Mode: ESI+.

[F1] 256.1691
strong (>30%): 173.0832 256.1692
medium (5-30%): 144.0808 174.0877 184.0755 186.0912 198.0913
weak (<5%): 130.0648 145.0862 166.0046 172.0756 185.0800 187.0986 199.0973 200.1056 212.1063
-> Composition C17H22NO+; not identified further. Likely class: Quinolines and derivatives. Confidence 1.00. Eluted at 10.6 min.
Peak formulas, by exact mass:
  256.1692: precursor
  212.1063: C14H14NO+ (loss of C3H8)
  200.1056: C13H14NO+ (loss of C4H8)
  198.0913: C13H12NO+ (loss of C4H10)
  186.0912: C12H12NO+ (loss of C5H10)
  184.0755: C12H10NO+ (loss of C5H12)
  173.0832: C11H11NO+•
  172.0756: C11H10NO+ (loss of C6H12)
  144.0808: C10H10N+

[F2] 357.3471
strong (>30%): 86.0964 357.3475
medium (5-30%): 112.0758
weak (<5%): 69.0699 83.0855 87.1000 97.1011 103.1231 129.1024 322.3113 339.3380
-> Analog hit: 3-hydroxytetradecanoyl cadaverine | CCCCCCCCCCCC(O)CC(=O)NCCCCCN | [M+H]+ | delta +28.0313 | +C2H4. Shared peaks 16, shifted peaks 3. Likely C21H44N2O2, observed as [M+H]+. Probably C2H4 more (chain two carbons longer, or two methyls); the site is not known. Eluted at 10.6 min.
Peak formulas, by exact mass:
  357.3475: precursor
  129.1024: C6H13N2O+
  112.0758: C6H10NO+
  103.1231: C5H15N2+
  97.1011: C7H13+
  86.0964: C5H12N+
  83.0855: C6H11+
  69.0699: C5H9+

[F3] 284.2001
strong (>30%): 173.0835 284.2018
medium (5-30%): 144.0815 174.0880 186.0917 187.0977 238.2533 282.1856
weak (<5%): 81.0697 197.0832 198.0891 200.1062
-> Likely formula C19H25NO ([M+H]+, ion C19H26NO+). Confidence 0.99. Eluted at 10.7 min.
Chance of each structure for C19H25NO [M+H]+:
  0.30 3-methyl-2-[(E)-non-2-enyl]-1H-quinolin-4-one, CCCCCCC=CCc1[nH]c2ccccc2c(=O)c1C
  0.05 2-methyl-3-[(E)-non-1-enyl]-1H-quinolin-4-one, CCCCCCCC=Cc1c(C)[nH]c2ccccc2c1=O
  0.65 none of these
Peak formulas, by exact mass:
  284.2018: precursor
  200.1062: C13H14NO+ (loss of C6H12)
  186.0917: C12H12NO+ (loss of C7H14)
  173.0835: C11H11NO+•
  81.0697: C6H9+

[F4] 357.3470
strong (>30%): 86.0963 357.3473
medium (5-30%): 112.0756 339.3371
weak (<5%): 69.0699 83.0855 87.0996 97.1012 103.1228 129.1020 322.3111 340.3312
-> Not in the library, but it fragments like 3-hydroxytetradecanoyl cadaverine (CCCCCCCCCCCC(O)CC(=O)NCCCCCN) offset by +28.0313 = +C2H4. 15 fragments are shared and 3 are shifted. Formula C21H44N2O2, [M+H]+. Likely change: C2H4 more (chain two carbons longer, or two methyls). Eluted at 10.7 min.
Peak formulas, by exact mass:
  357.3473: precursor
  322.3111: C21H40NO+ (loss of H2O + NH3)
  129.1020: C6H13N2O+
  112.0756: C6H10NO+
  103.1228: C5H15N2+
  97.1012: C7H13+
  86.0963: C5H12N+
  83.0855: C6H11+
  69.0699: C5H9+

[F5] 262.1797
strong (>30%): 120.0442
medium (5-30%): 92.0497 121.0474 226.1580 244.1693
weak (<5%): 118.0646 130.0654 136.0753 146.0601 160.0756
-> Composition C16H24NO2+; not identified further. Confidence 0.99. Eluted at 10.7 min.
Peak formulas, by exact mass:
  244.1693: C16H22NO+ (loss of H2O)
  226.1580: C16H20N+ (loss of 2 H2O)
  146.0601: C9H8NO+
  120.0442: C7H6NO+
  118.0646: C8H8N+
  92.0497: C6H6N+

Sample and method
Organism: Burkholderia
Acquired on: impact
Preparation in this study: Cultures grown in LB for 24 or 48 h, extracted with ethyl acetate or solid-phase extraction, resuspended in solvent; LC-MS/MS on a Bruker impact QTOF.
Sample metadata: medium: LB; extract: ethyl acetate; time: 48 h
Data set: Burkholderia trimethoprim LB
MassIVE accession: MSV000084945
